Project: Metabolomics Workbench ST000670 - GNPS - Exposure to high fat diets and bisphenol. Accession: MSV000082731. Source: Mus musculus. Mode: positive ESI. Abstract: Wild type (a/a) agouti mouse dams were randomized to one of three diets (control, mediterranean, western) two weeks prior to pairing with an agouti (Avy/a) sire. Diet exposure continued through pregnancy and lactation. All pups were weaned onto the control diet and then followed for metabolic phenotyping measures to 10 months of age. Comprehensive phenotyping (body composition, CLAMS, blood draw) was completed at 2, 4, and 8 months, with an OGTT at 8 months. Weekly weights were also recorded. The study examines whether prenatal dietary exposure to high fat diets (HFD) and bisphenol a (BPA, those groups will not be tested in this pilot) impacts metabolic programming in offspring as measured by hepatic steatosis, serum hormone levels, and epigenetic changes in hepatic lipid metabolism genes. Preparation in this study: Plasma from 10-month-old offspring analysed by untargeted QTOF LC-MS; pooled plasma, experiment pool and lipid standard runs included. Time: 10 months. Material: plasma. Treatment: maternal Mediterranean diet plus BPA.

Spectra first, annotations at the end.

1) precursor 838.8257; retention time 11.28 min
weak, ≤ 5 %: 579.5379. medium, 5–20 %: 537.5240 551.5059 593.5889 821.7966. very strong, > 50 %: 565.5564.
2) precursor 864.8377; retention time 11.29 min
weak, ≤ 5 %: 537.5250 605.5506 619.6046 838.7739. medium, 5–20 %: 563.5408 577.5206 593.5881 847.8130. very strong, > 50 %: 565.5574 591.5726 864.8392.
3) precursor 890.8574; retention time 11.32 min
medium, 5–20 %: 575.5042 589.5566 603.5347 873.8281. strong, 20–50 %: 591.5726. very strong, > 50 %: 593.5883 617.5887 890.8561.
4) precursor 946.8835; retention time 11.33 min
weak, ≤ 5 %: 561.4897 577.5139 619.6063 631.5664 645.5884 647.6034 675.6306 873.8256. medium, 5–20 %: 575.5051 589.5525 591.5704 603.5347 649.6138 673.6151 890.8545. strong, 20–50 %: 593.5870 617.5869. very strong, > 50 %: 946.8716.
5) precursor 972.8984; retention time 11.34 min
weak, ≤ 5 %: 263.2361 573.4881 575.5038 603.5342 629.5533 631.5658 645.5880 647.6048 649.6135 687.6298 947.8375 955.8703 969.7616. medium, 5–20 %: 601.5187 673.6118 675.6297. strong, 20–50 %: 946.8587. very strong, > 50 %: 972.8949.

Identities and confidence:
1 (838.8257): Tentative composition C53H108NO5+.
Assigned peaks: m/z 537.5240 C35H69O3+; m/z 565.5564 C37H73O3+; m/z 593.5889 C39H77O3+; m/z 821.7966 C53H105O5+ (NH3 lost)
2 (864.8377): Tentative composition C55H110NO5+.
Assigned peaks: m/z 563.5408 C37H71O3+; m/z 565.5574 C37H73O3+; m/z 591.5726 C39H75O3+; m/z 593.5881 C39H77O3+; m/z 847.8130 C55H107O5+ (NH3 lost); m/z 864.8392 precursor
3 (890.8574): Tentative composition C57H112NO5+.
Assigned peaks: m/z 589.5566 C39H73O3+; m/z 591.5726 C39H75O3+; m/z 593.5883 C39H77O3+; m/z 617.5887 C41H77O3+; m/z 873.8281 C57H109O5+ (NH3 lost); m/z 890.8561 precursor
4 (946.8835): Composition C60H116NO6+; not identified further. Likely class: Glycerolipids.
Assigned peaks: m/z 575.5051 C37H67O4+; m/z 589.5525 C39H73O3+; m/z 591.5704 C39H75O3+; m/z 593.5870 C39H77O3+; m/z 603.5347 C39H71O4+; m/z 617.5869 C41H77O3+; m/z 649.6138 C42H81O4+; m/z 673.6151 C44H81O4+; m/z 873.8256 C57H109O5+ (C3H7NO lost); m/z 890.8545 C57H112NO5+ (C3H4O lost); m/z 946.8716 precursor
5 (972.8984): triacylglycerol; TG 59:3; C62H114O6; [M+NH4]+. Sum composition; the individual chains are not resolved.
Assigned peaks: m/z 575.5038 C37H67O4+; m/z 601.5187 C39H69O4+; m/z 603.5342 C39H71O4+; m/z 629.5533 C41H73O4+; m/z 649.6135 C42H81O4+; m/z 673.6118 C44H81O4+; m/z 675.6297 C44H83O4+; m/z 955.8703 C62H115O6+ (NH3 lost); m/z 972.8949 precursor
